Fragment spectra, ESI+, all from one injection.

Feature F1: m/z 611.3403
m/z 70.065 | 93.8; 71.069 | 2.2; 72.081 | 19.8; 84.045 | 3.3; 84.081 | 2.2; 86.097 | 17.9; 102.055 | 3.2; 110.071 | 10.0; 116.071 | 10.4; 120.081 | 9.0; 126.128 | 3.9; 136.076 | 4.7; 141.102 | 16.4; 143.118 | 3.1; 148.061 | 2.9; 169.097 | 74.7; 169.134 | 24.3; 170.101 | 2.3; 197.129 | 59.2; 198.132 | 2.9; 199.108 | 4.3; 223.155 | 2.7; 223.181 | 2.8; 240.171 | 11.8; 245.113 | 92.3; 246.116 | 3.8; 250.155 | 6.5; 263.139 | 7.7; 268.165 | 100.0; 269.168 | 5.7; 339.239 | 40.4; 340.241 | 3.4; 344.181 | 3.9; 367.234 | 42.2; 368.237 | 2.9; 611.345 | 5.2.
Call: Ion C28H47N6O9+, likely [M+H]+ of C28H46N6O9; structure open. RT = 1.8 min.
Peak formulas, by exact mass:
70.065: C4H8N+
72.081: C4H10N+
86.097: C5H12N+
110.071: C5H8N3+
116.071: C5H10NO2+
120.081: C8H10N+
136.076: C8H10NO+
141.102: C7H13N2O+
169.097: C8H13N2O2+
169.134: C9H17N2O+
197.129: C10H17N2O2+
199.108: C9H15N2O3+
240.171: C12H22N3O2+
245.113: C10H17N2O5+
250.155: C13H20N3O2+
263.139: C14H19N2O3+
268.165: C13H22N3O3+
611.345: C28H47N6O9+ (precursor)

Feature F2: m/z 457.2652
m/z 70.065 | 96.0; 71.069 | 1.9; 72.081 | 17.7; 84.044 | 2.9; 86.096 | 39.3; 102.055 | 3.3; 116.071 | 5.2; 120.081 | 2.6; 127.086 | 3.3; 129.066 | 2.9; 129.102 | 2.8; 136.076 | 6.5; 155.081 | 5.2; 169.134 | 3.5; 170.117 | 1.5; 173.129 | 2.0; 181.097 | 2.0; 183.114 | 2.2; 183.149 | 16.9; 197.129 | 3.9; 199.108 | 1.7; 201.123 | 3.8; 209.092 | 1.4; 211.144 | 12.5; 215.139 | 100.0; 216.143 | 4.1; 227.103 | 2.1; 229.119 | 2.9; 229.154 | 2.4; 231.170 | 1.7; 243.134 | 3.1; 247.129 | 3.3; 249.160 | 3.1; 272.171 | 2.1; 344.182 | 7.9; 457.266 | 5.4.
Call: Ion C21H37N4O7+, likely [M+H]+ of C21H36N4O7; structure open. RT = 1.9 min.
Peak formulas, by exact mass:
70.065: C4H8N+
72.081: C4H10N+
86.096: C5H12N+
116.071: C5H10NO2+
136.076: C8H10NO+
155.081: C7H11N2O2+
183.149: C10H19N2O+
211.144: C11H19N2O2+
215.139: C10H19N2O3+
344.182: C15H26N3O6+
457.266: C21H37N4O7+ (precursor)

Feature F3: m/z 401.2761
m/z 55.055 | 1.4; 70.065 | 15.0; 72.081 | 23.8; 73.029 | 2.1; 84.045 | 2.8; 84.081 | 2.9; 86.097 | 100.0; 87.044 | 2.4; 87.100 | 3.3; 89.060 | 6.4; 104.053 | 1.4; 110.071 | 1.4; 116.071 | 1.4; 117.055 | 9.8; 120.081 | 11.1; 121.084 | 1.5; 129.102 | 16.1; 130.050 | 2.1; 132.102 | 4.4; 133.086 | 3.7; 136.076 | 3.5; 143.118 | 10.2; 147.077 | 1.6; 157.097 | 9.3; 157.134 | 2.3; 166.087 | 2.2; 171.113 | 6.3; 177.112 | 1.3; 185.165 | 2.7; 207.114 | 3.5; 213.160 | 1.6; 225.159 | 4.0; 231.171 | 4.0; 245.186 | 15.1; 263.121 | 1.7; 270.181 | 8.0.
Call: Ion C19H37N4O5+, likely [M+H]+ of C19H36N4O5; structure open. Class: Polypeptides. RT = 2.2 min.
Peak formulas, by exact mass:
70.065: C4H8N+
72.081: C4H10N+
86.097: C5H12N+
117.055: C5H9O3+
120.081: C8H10N+
129.102: C6H13N2O+
132.102: C6H14NO2+
143.118: C7H15N2O+
157.097: C7H13N2O2+
171.113: C8H15N2O2+
231.171: C11H23N2O3+
245.186: C12H25N2O3+
270.181: C13H24N3O3+

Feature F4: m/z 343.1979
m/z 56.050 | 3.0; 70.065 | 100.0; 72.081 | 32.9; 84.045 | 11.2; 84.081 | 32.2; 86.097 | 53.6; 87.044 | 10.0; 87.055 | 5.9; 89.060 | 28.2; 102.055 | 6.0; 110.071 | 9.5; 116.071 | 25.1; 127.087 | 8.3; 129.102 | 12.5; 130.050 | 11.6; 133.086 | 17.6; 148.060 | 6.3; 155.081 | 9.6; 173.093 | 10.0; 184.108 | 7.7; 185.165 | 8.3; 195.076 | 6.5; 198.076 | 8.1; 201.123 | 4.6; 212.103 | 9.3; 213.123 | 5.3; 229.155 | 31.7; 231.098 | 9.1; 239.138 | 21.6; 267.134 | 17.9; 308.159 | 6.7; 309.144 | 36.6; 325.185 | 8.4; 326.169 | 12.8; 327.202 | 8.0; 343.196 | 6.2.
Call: Ion C15H27N4O5+, likely [M+H]+ of C15H26N4O5; structure open. RT = 0.9 min.
Peak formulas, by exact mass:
70.065: C4H8N+
72.081: C4H10N+
84.045: C4H6NO+
84.081: C5H10N+
86.097: C5H12N+
87.044: C4H7O2+
87.055: C3H7N2O+
89.060: C4H9O2+
102.055: C4H8NO2+
110.071: C5H8N3+
116.071: C5H10NO2+
127.087: C6H11N2O+
129.102: C6H13N2O+
130.050: C5H8NO3+
133.086: C6H13O3+
148.060: C5H10NO4+
155.081: C7H11N2O2+
173.093: C7H13N2O3+
184.108: C8H14N3O2+
185.165: C10H21N2O+
195.076: C9H11N2O3+
198.076: C9H12NO4+
201.123: C9H17N2O3+
212.103: C9H14N3O3+
213.123: C10H17N2O3+
229.155: C11H21N2O3+
231.098: C9H15N2O5+
239.138: C12H19N2O3+
267.134: C13H19N2O4+ (loss of C2H8N2O)
308.159: C15H22N3O4+ (loss of H2O + NH3)
343.196: C15H27N4O5+ (precursor)

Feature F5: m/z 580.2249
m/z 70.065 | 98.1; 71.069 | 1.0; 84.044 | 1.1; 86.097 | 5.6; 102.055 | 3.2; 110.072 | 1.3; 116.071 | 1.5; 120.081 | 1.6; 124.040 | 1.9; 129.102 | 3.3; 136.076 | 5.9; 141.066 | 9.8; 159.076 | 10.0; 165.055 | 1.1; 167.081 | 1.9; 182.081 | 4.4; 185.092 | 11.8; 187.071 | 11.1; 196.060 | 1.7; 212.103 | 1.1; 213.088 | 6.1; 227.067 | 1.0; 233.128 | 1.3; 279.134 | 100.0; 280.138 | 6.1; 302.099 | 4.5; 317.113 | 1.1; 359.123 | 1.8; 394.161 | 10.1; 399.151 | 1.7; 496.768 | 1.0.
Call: Ion C25H34N5O11+, likely [M+H]+ of C25H33N5O11; structure open. RT = 1.3 min.
Ranked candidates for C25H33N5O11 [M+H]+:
NCC(=O)NC(CCC(=O)O)C(=O)NC(CC(=O)O)C(=O)N1CCCC1C(=O)NC(Cc1ccc(O)cc1)C(=O)O (in silico) (0.21)
something else (0.79)
Peak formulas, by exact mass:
70.065: C4H8N+
86.097: C5H12N+
136.076: C8H10NO+
141.066: C6H9N2O2+
159.076: C6H11N2O3+
182.081: C9H12NO3+
185.092: C8H13N2O3+
187.071: C7H11N2O4+
213.088: C9H13N2O4+
279.134: C14H19N2O4+
302.099: C11H16N3O7+
394.161: C18H24N3O7+

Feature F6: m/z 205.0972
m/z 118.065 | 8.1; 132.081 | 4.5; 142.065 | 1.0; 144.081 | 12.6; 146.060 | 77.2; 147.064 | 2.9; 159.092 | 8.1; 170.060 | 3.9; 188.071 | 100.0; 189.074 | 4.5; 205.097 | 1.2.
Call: Level 2: Tryptophan | C11H12N2O2 | [M+H]+ | NC(Cc1c[nH]c2ccccc12)C(=O)O Could also be O=C(O)CNCc1c[nH]c2ccccc12. RT = 1.0 min.
Peak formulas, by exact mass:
118.065: C8H8N+ (loss of C3H5NO2)
132.081: C9H10N+ (loss of C2H3NO2)
142.065: C10H8N+ (loss of CH5NO2)
144.081: C10H10N+ (loss of CH3NO2)
146.060: C9H8NO+ (loss of C2H5NO)
159.092: C10H11N2+ (loss of CH2O2)
170.060: C11H8NO+ (loss of H2O + NH3)
188.071: C11H10NO2+ (loss of NH3)
205.097: C11H13N2O2+ (precursor)

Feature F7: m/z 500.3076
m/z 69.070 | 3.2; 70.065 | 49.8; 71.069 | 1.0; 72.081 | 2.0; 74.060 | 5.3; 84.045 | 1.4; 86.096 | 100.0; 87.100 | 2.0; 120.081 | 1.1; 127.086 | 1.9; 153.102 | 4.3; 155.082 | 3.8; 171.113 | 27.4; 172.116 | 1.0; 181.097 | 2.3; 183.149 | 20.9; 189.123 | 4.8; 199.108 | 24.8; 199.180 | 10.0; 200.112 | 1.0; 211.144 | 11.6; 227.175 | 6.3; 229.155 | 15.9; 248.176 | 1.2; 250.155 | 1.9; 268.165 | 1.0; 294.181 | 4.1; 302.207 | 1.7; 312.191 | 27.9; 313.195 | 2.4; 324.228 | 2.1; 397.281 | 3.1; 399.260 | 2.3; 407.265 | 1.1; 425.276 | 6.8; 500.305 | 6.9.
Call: Ion C23H42N5O7+, likely [M+H]+ of C23H41N5O7; structure open. Class: Polypeptides. RT = 1.9 min.
Peak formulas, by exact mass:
70.065: C4H8N+
74.060: C3H8NO+
86.096: C5H12N+
153.102: C8H13N2O+
171.113: C8H15N2O2+
183.149: C10H19N2O+
189.123: C8H17N2O3+
199.108: C9H15N2O3+
199.180: C11H23N2O+
211.144: C11H19N2O2+
227.175: C12H23N2O2+
229.155: C11H21N2O3+
294.181: C15H24N3O3+
312.191: C15H26N3O4+
425.276: C21H37N4O5+ (loss of C2H5NO2)
500.305: C23H42N5O7+ (precursor)

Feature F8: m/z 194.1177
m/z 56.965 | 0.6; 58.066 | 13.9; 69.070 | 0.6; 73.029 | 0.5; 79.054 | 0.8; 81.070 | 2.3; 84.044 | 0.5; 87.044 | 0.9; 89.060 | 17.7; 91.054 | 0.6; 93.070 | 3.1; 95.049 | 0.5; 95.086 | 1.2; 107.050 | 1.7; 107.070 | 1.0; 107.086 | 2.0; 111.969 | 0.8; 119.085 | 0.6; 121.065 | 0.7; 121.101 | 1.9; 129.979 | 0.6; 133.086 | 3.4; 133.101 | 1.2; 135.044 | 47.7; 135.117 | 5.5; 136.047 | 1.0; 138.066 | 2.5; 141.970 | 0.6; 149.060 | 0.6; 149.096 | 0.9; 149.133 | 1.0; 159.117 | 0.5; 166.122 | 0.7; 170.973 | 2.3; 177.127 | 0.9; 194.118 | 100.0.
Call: The ion is C11H16NO2+. RT = 2.8 min.
Ranked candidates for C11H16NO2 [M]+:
(4-carboxyphenyl)methyl-trimethylazanium, C[N+](C)(C)Cc1ccc(C(=O)O)cc1 (0.15)
something else (0.85)
Peak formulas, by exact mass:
58.066: C3H8N+
81.070: C6H9+
93.070: C7H9+
107.086: C8H11+ (loss of C3H5NO2)
121.101: C9H13+ (loss of C2H3NO2)
135.044: C8H7O2+ (loss of C3H9N)
135.117: C10H15+ (loss of CHNO2)
194.118: C11H16NO2+ (precursor)

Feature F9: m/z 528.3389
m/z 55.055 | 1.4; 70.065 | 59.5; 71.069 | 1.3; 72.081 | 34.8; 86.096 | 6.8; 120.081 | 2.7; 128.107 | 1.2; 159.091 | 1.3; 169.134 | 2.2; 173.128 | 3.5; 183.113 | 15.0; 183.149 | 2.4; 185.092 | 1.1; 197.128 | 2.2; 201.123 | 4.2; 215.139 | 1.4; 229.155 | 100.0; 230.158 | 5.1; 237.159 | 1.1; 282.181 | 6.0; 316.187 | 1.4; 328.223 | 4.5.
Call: Ion C25H46N5O7+, likely [M+H]+ of C25H45N5O7; structure open. RT = 2.2 min.
Peak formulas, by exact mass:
70.065: C4H8N+
72.081: C4H10N+
86.096: C5H12N+
183.113: C9H15N2O2+
201.123: C9H17N2O3+
229.155: C11H21N2O3+
282.181: C14H24N3O3+
328.223: C16H30N3O4+

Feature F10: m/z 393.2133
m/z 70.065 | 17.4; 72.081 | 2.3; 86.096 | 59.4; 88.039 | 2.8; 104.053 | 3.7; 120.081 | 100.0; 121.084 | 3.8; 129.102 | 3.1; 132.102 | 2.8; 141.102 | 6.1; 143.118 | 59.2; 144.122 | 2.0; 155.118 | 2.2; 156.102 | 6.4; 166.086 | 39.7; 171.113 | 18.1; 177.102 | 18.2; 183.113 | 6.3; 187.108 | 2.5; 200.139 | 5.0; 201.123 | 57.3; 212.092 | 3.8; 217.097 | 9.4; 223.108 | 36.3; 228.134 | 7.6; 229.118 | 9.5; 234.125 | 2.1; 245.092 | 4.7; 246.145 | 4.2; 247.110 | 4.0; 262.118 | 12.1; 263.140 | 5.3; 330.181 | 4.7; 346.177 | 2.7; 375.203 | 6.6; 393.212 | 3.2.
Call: Ion C19H29N4O5+, likely [M+H]+ of C19H28N4O5; structure open. Class: Polypeptides. RT = 2.1 min.
Peak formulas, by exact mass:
70.065: C4H8N+
86.096: C5H12N+
120.081: C8H10N+
141.102: C7H13N2O+
143.118: C7H15N2O+
156.102: C8H14NO2+
166.086: C9H12NO2+
171.113: C8H15N2O2+
177.102: C10H13N2O+
183.113: C9H15N2O2+
200.139: C9H18N3O2+
201.123: C9H17N2O3+
217.097: C12H13N2O2+
223.108: C11H15N2O3+
228.134: C10H18N3O3+
229.118: C10H17N2O4+
245.092: C13H13N2O3+
246.145: C10H20N3O4+
262.118: C13H16N3O3+
263.140: C14H19N2O3+
330.181: C18H24N3O3+ (loss of CH5NO2)
375.203: C19H27N4O4+ (loss of H2O)
393.212: C19H29N4O5+ (precursor)

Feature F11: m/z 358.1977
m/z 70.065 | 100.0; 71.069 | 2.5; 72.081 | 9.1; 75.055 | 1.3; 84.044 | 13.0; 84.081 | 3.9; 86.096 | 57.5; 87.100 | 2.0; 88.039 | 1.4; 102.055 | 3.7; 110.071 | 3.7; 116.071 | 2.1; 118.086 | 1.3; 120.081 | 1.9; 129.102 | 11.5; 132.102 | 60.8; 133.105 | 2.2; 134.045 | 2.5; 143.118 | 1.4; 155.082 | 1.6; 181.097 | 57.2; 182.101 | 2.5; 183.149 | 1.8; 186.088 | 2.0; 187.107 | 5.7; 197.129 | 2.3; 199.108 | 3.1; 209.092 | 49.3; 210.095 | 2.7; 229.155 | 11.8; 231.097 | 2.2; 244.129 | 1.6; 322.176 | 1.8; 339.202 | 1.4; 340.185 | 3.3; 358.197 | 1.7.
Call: Ion C16H28N3O6+, likely [M+H]+ of C16H27N3O6; structure open. Class: Carboxylic acids and derivatives. RT = 1.3 min.
Ranked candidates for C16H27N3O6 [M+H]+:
Pro-Glu-Ile, CCC(C)C(NC(=O)C(CCC(=O)O)NC(=O)C1CCCN1)C(=O)O (0.12)
Glu-Ile-Pro, CCC(C)C(NC(=O)C(N)CCC(=O)O)C(=O)N1CCCC1C(=O)O (0.03)
something else (0.85)
Peak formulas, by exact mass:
70.065: C4H8N+
72.081: C4H10N+
84.044: C4H6NO+
86.096: C5H12N+
129.102: C6H13N2O+
132.102: C6H14NO2+
181.097: C9H13N2O2+
187.107: C8H15N2O3+
209.092: C10H13N2O3+
229.155: C11H21N2O3+
358.197: C16H28N3O6+ (precursor)

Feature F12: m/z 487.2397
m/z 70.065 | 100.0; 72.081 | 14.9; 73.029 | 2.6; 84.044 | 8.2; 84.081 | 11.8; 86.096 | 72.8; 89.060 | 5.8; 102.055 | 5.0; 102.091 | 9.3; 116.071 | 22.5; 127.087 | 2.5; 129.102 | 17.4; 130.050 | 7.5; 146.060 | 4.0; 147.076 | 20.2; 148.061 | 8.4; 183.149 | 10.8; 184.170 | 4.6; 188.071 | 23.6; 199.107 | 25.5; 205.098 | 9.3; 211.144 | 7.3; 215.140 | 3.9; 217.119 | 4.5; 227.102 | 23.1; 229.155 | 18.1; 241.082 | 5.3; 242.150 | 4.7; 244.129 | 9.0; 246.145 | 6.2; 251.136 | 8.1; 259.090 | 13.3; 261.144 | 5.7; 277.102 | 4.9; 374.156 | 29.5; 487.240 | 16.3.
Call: Ion C21H35N4O9+, likely [M+H]+ of C21H34N4O9; structure open. RT = 0.9 min.
Peak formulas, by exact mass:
70.065: C4H8N+
72.081: C4H10N+
84.044: C4H6NO+
84.081: C5H10N+
86.096: C5H12N+
89.060: C4H9O2+
102.055: C4H8NO2+
102.091: C5H12NO+
116.071: C5H10NO2+
129.102: C6H13N2O+
130.050: C5H8NO3+
147.076: C5H11N2O3+
148.061: C5H10NO4+
183.149: C10H19N2O+
184.170: C11H22NO+
188.071: C11H10NO2+
199.107: C9H15N2O3+
205.098: C11H13N2O2+
211.144: C11H19N2O2+
217.119: C9H17N2O4+
227.102: C10H15N2O4+
229.155: C11H21N2O3+
241.082: C10H13N2O5+
242.150: C11H20N3O3+
244.129: C10H18N3O4+
246.145: C10H20N3O4+
251.136: C8H19N4O5+
261.144: C11H21N2O5+
277.102: C10H17N2O7+
374.156: C15H24N3O8+
487.240: C21H35N4O9+ (precursor)

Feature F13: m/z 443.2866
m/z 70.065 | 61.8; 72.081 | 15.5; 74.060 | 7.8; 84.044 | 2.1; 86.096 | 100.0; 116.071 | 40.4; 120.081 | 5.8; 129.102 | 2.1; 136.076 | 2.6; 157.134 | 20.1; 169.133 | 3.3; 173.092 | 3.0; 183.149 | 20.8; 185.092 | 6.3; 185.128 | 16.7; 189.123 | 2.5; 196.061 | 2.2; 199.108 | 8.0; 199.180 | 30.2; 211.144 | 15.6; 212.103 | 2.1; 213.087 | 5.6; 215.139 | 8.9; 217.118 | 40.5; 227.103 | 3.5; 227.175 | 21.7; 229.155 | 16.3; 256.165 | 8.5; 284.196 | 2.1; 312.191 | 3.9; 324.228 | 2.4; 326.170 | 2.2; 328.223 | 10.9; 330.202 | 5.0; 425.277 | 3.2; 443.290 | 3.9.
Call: Ion C21H39N4O6+, likely [M+H]+ of C21H38N4O6; structure open. RT = 1.8 min.
Peak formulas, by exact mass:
70.065: C4H8N+
72.081: C4H10N+
74.060: C3H8NO+
86.096: C5H12N+
116.071: C5H10NO2+
120.081: C8H10N+
157.134: C8H17N2O+
183.149: C10H19N2O+
185.092: C8H13N2O3+
185.128: C9H17N2O2+
199.108: C9H15N2O3+
199.180: C11H23N2O+
211.144: C11H19N2O2+
213.087: C9H13N2O4+
215.139: C10H19N2O3+
217.118: C9H17N2O4+
227.175: C12H23N2O2+
229.155: C11H21N2O3+
256.165: C12H22N3O3+
328.223: C16H30N3O4+
330.202: C15H28N3O5+
443.290: C21H39N4O6+ (precursor)

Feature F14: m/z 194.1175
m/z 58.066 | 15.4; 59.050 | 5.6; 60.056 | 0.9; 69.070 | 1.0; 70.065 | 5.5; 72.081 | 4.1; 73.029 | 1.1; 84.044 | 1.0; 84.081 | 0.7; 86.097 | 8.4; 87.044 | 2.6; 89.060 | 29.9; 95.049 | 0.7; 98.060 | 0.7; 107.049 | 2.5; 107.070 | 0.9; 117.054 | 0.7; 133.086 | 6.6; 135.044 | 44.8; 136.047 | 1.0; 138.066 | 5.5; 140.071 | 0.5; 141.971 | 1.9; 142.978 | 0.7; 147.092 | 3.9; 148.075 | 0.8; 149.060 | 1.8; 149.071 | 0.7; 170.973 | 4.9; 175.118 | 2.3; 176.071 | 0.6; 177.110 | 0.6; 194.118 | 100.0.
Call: The ion is C11H16NO2+. RT = 1.2 min.
Ranked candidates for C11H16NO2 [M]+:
(4-carboxyphenyl)methyl-trimethylazanium, C[N+](C)(C)Cc1ccc(C(=O)O)cc1 (0.10)
something else (0.90)
Peak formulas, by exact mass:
58.066: C3H8N+
59.050: C3H7O+
70.065: C4H8N+
72.081: C4H10N+
86.097: C5H12N+
87.044: C4H7O2+
107.049: C7H7O+ (loss of C4H9NO)
135.044: C8H7O2+ (loss of C3H9N)
149.060: C9H9O2+ (loss of C2H7N)
194.118: C11H16NO2+ (precursor)

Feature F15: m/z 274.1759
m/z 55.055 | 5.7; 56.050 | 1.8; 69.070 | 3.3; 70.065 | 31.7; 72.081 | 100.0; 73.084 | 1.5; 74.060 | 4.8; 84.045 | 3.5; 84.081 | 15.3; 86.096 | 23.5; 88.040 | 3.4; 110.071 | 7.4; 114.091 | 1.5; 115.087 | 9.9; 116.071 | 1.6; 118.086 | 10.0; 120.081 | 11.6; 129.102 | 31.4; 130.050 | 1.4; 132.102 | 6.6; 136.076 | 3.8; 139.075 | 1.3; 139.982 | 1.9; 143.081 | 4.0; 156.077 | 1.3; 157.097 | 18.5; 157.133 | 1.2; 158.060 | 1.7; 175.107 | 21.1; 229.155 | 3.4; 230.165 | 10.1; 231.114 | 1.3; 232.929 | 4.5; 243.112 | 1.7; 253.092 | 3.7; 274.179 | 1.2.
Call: Ion C12H24N3O4+, likely [M+H]+ of C12H23N3O4; structure open. RT = 1.0 min.
Ranked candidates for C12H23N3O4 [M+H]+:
Val-Gly-Val, CC(C)C(N)C(=O)NCC(=O)NC(C(=O)O)C(C)C (0.39)
Gly-Val-Val, CC(C)C(NC(=O)C(NC(=O)CN)C(C)C)C(=O)O (0.04)
something else (0.57)
Peak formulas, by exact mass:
55.055: C4H7+
70.065: C4H8N+
72.081: C4H10N+
74.060: C3H8NO+
84.081: C5H10N+
86.096: C5H12N+
110.071: C5H8N3+
115.087: C5H11N2O+
118.086: C5H12NO2+
120.081: C8H10N+
129.102: C6H13N2O+
132.102: C6H14NO2+
143.081: C6H11N2O2+
157.097: C7H13N2O2+
175.107: C7H15N2O3+ (loss of C5H9NO)
274.179: C12H24N3O4+ (precursor)

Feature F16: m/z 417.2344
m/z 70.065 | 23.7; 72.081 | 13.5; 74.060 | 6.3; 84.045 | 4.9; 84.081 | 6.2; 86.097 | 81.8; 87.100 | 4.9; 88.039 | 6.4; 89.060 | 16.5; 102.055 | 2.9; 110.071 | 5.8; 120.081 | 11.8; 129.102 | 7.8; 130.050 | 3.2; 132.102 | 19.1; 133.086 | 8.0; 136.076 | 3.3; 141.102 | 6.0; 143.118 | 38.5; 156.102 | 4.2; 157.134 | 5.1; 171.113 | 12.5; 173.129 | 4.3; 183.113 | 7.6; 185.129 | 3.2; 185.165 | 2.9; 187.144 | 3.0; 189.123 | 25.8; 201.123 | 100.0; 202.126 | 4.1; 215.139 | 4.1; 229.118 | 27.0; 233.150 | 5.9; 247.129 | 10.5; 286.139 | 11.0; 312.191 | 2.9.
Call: Ion C18H33N4O7+, likely [M+H]+ of C18H32N4O7; structure open. Class: Polypeptides. RT = 2.1 min.
Peak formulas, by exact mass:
70.065: C4H8N+
72.081: C4H10N+
74.060: C3H8NO+
84.045: C4H6NO+
84.081: C5H10N+
86.097: C5H12N+
88.039: C3H6NO2+
89.060: C4H9O2+
110.071: C5H8N3+
120.081: C8H10N+
129.102: C6H13N2O+
132.102: C6H14NO2+
133.086: C6H13O3+
141.102: C7H13N2O+
143.118: C7H15N2O+
156.102: C8H14NO2+
157.134: C8H17N2O+
171.113: C8H15N2O2+
173.129: C8H17N2O2+
183.113: C9H15N2O2+
189.123: C8H17N2O3+
201.123: C9H17N2O3+
215.139: C10H19N2O3+
229.118: C10H17N2O4+
233.150: C10H21N2O4+
247.129: C10H19N2O5+
286.139: C12H20N3O5+

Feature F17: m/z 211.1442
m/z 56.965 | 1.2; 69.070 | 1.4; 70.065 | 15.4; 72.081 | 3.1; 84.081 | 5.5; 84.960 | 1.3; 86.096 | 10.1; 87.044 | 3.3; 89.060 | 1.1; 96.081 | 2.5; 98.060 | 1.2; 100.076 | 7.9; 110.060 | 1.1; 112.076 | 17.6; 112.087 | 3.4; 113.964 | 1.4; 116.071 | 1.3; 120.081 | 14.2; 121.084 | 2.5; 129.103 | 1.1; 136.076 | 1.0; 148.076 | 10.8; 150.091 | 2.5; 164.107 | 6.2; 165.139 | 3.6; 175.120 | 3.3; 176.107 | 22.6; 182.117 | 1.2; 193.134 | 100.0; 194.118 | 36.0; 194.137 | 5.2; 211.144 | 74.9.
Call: The ion is C11H19N2O2+. RT = 1.0 min.
Peak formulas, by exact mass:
70.065: C4H8N+
84.081: C5H10N+
86.096: C5H12N+
100.076: C5H10NO+
112.076: C6H10NO+ (loss of C5H9NO)
120.081: C8H10N+ (loss of C3H9NO2)
148.076: C9H10NO+ (loss of C2H9NO)
164.107: C10H14NO+ (loss of CH5NO)
176.107: C11H14NO+ (loss of H2O + NH3)
193.134: C11H17N2O+ (loss of H2O)
194.118: C11H16NO2+ (loss of NH3)
211.144: C11H19N2O2+ (precursor)

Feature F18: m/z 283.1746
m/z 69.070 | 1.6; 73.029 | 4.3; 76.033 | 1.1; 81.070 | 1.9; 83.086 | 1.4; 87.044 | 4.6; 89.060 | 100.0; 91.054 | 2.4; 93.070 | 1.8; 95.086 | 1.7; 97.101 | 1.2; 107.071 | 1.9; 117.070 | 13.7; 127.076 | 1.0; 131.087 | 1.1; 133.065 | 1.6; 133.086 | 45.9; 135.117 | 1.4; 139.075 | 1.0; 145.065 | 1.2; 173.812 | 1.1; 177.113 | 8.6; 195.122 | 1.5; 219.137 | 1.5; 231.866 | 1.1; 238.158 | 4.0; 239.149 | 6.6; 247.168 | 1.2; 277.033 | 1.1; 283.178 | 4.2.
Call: Hexaethylene glycol, C12H26O7, [M+H]+, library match (level 2). SMILES OCCOCCOCCOCCOCCOCCO. (Organooxygen compounds). RT = 2.8 min.
Peak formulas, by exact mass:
87.044: C4H7O2+
89.060: C4H9O2+ (*CCOCCO)
133.086: C6H13O3+ (*CCOCCOCCO)
177.113: C8H17O4+ (*CCOCCOCCOCCO)
195.122: C8H19O5+ (*OCCOCCOCCOCCO)
239.149: C10H23O6+ (loss of C2H4O)
283.178: C12H27O7+ (precursor)

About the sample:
Source given for the study: environmental samples
MS platform: Q Exactive
Study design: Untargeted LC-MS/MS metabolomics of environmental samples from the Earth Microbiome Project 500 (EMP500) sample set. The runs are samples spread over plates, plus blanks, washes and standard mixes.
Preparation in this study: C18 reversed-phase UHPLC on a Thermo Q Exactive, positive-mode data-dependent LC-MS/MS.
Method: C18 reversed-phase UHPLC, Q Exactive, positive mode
Data set: EMP 500 Metabolomics
